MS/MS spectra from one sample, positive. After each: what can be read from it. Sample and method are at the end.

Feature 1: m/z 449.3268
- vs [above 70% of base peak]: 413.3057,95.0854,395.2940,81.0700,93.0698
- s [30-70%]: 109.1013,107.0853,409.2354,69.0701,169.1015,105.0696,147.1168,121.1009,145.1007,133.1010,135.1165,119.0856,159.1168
Assigned ions: 413.3057 C27H41O3+, 95.0854 C7H11+. Composition C27H45O5+; not identified further. Likely class: Steroids and steroid derivatives. Retention 296 s.
Ranked candidates for C27H44O5 [M+H]+: 22-Deoxyecdysone, CC(CCCC(C)(C)O)C1CCC2(O)C3=CC(=O)C4CC(O)C(O)CC4(C)C3CCC12C: 0.10; something else: 0.90

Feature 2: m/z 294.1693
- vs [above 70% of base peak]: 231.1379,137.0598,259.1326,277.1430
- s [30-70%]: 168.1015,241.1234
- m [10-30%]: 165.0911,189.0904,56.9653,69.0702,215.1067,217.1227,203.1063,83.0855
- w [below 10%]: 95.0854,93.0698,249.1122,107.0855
Fragment formulas: 277.1430 C16H21O4+, 259.1326 C16H19O3+, 231.1379 C15H19O2+, 168.1015 C9H14NO2+, 165.0911 C10H13O2+, 137.0598 C8H9O2+. Composition C16H24NO4+; not identified further. Retention 299 s.

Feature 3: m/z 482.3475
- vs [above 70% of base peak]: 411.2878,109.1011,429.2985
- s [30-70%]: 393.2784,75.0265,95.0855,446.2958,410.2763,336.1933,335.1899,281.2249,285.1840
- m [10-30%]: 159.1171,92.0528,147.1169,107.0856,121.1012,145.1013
Fragment formulas: 429.2985 C27H41O4+, 411.2878 C27H39O3+, 109.1011 C8H13+. C27H48NO6+; most likely C27H44O6 as [M+NH4]+. No structure assigned. Likely class: Steroids and steroid derivatives. Retention 291 s.
Ranked candidates for C27H44O6 [M+NH4]+: CC(CC=CC(CO)C(=O)O)C1CCC2C3C(O)CC4CC(O)CCC4(C)C3CC(O)C12C: 0.11; something else: 0.89

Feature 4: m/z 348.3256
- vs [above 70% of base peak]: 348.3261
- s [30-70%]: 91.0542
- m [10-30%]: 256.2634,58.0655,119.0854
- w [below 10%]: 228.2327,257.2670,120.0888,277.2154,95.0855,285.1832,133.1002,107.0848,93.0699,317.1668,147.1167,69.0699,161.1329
Composition C23H42NO+; not identified further. Likely class: Benzene and substituted derivatives. Retention 301 s.

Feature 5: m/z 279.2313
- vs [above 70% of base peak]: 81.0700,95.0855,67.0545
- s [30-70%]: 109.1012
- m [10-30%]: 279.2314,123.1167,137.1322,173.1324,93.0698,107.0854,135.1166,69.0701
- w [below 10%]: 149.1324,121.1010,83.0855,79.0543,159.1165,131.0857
Fragment formulas: 95.0855 C7H11+, 81.0700 C6H9+, 67.0545 C5H7+. Composition C18H31O2+; not identified further. Likely class: Fatty Acyls. Retention 289 s.

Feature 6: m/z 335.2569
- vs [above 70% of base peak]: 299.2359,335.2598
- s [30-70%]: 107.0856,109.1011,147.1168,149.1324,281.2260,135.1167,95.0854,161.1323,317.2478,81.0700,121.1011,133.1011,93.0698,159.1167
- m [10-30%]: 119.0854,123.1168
The precursor loses H4O2 (two waters) to 299.2359. C21H34O3, [M+H]+: 11-Keto-pregnanediol or an isomer (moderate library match). CC(O)C1CCC2C3CCC4CC(O)CCC4(C)C3C(=O)CC12C. Class: Lipids and lipid-like molecules > Steroids and steroid derivatives. Retention 294 s.

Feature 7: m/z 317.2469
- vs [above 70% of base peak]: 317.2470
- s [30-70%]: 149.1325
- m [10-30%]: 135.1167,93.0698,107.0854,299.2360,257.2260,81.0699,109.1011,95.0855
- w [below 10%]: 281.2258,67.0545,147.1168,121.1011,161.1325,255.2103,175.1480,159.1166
Main product ions: 299.2360 C21H31O+, 257.2260 C19H29+, 149.1325 C11H17+, 135.1167 C10H15+, 107.0854 C8H11+, 93.0698 C7H9+. Composition C21H33O2+; not identified further. Likely class: Steroids and steroid derivatives. Retention 297 s.

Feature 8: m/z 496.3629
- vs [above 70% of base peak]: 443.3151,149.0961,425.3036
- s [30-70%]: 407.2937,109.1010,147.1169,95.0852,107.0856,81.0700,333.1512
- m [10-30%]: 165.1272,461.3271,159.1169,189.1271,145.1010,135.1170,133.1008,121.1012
Peaks explained: 443.3151 C28H43O4+, 425.3036 C28H41O3+, 149.0961 C10H13O+. C28H50NO6+; most likely C28H46O6 as [M+NH4]+. No structure assigned. Likely class: Steroids and steroid derivatives. Retention 298 s.
Ranked candidates for C28H46O6 [M+NH4]+: CC(CC=CC(CO)CC(=O)O)C1CCC2C3C(O)CC4CC(O)CCC4(C)C3CC(O)C12C: 0.14; CCC1C(O)C2C(CC(O)C3(C)C(C(C)CC4(C(=O)O)CC4O)CCC23)C2(C)CCC(O)CC12: 0.06; something else: 0.80

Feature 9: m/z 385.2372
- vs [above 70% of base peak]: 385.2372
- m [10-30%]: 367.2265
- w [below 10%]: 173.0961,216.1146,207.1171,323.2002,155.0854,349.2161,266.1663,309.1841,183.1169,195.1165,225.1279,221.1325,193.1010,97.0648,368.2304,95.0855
Fragments: 367.2265 C24H31O3+, 323.2002 C22H27O2+, 207.1171 C16H15+, 173.0961 C12H13O+. Composition C24H33O4+; not identified further. Retention 292 s.

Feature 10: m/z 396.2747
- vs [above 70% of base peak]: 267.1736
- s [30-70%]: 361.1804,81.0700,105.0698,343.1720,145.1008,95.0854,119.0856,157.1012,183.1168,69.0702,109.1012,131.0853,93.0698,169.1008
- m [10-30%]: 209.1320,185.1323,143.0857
Main product ions: 267.1736 C19H23O+, 81.0700 C6H9+. C22H38NO5+; most likely C22H34O5 as [M+NH4]+. No structure assigned. Retention 290 s.

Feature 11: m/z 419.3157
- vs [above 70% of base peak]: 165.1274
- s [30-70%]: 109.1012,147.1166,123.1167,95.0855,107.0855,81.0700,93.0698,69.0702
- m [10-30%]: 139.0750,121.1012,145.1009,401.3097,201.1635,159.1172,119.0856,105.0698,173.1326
Assigned ions: 165.1274 C11H17O+, 147.1166 C11H15+, 109.1012 C8H13+. Level 3: related to the [M+H-H2O]+ ion of Deoxycholic acid, CC(CCC(=O)O)C1CCC2C3CCC4CC(O)CCC4(C)C3CC(O)C12C, with +C2H4O (+44.0262 Da). That gives C26H43O4+. The link is tentative. Retention 291 s.

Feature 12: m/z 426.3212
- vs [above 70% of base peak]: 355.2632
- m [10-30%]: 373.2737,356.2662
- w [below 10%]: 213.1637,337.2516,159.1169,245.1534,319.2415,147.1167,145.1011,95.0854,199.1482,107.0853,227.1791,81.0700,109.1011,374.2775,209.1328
Fragments: 373.2737 C24H37O3+, 355.2632 C24H35O2+. Level 2: cholic acid | C24H40O5 | [M+NH4]+ | CC(CCC(=O)O)C1CCC2C3C(O)CC4CC(O)CCC4(C)C3CC(O)C12C. Class: Lipids and lipid-like molecules > Steroids and steroid derivatives. Retention 295 s.

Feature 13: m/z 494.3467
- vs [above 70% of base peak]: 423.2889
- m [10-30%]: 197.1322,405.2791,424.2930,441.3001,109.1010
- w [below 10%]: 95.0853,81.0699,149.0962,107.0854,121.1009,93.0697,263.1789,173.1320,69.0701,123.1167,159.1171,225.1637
Fragment formulas: 441.3001 C28H41O4+, 423.2889 C28H39O3+, 405.2791 C28H37O2+, 197.1322 C15H17+, 109.1010 C8H13+, 95.0853 C7H11+. C28H48NO6+; most likely C28H44O6 as [M+NH4]+. No structure assigned. Retention 300 s.

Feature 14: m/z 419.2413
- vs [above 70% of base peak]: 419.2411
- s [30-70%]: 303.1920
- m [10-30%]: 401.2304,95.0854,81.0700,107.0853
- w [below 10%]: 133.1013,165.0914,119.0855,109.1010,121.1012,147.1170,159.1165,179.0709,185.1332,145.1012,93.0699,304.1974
C22H36NaO6+; most likely C22H36O6 as [M+Na]+. No structure assigned. Retention 300 s.

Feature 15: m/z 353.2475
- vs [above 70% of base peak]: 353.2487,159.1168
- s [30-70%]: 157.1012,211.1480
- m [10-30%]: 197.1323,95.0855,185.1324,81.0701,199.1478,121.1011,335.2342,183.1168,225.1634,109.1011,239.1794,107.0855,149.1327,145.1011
Assigned ions: 211.1480 C16H19+, 197.1323 C15H17+, 159.1168 C12H15+, 157.1012 C12H13+. Composition C24H33O2+; not identified further. Likely class: Steroids and steroid derivatives. Retention 294 s.

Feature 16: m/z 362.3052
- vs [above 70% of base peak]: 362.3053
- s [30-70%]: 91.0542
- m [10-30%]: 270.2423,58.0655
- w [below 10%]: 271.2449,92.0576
Fragment formulas: 270.2423 C16H32NO2+, 91.0542 C7H7+. Composition C23H40NO2+; not identified further. Likely class: Benzene and substituted derivatives. Retention 299 s.

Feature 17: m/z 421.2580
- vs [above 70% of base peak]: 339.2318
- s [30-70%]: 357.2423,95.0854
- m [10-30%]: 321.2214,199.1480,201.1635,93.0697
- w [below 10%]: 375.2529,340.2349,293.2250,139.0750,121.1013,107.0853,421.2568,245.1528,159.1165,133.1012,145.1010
Assigned ions: 357.2423 C23H33O3+, 339.2318 C23H31O2+, 321.2214 C23H29O+, 95.0854 C7H11+. Composition C24H37O6+; not identified further. Likely class: Steroids and steroid derivatives. Retention 302 s.

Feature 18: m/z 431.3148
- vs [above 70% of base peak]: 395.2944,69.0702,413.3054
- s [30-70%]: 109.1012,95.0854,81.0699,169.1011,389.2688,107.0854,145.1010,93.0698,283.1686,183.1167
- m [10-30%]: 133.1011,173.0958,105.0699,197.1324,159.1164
Composition C27H43O4+; not identified further. Likely class: Steroids and steroid derivatives. Retention 297 s.

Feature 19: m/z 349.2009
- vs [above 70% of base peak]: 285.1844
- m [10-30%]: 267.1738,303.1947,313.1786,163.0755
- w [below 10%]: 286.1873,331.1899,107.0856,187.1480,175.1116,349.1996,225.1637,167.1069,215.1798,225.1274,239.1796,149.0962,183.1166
Peaks explained: 285.1844 C19H25O2+, 267.1738 C19H23O+. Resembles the [M+H]+ spectrum of 7beta,18-Dihydroxykaurenolide (C=C1CC23CC1CCC2C1(C)CCCC2(CO)C(=O)OC(C21)C3O, m/z 333.2060); the precursor differs by +O. Ion C20H29O5+, neutral C20H28O5. The scaffold is a hypothesis. Retention 289 s.

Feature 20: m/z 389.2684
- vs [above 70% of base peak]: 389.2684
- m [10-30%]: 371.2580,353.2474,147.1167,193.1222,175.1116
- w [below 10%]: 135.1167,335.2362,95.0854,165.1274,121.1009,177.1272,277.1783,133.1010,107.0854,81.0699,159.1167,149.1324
Main product ions: 371.2580 C24H35O3+, 353.2474 C24H33O2+, 147.1167 C11H15+. Composition C24H37O4+; not identified further. Likely class: Steroids and steroid derivatives. Retention 298 s.

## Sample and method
Species: Rattus norvegicus
Instrument: maXis
Study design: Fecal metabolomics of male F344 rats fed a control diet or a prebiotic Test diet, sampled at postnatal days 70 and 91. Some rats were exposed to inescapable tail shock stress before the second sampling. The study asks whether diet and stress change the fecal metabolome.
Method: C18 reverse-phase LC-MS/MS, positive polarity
Material: feces
Title: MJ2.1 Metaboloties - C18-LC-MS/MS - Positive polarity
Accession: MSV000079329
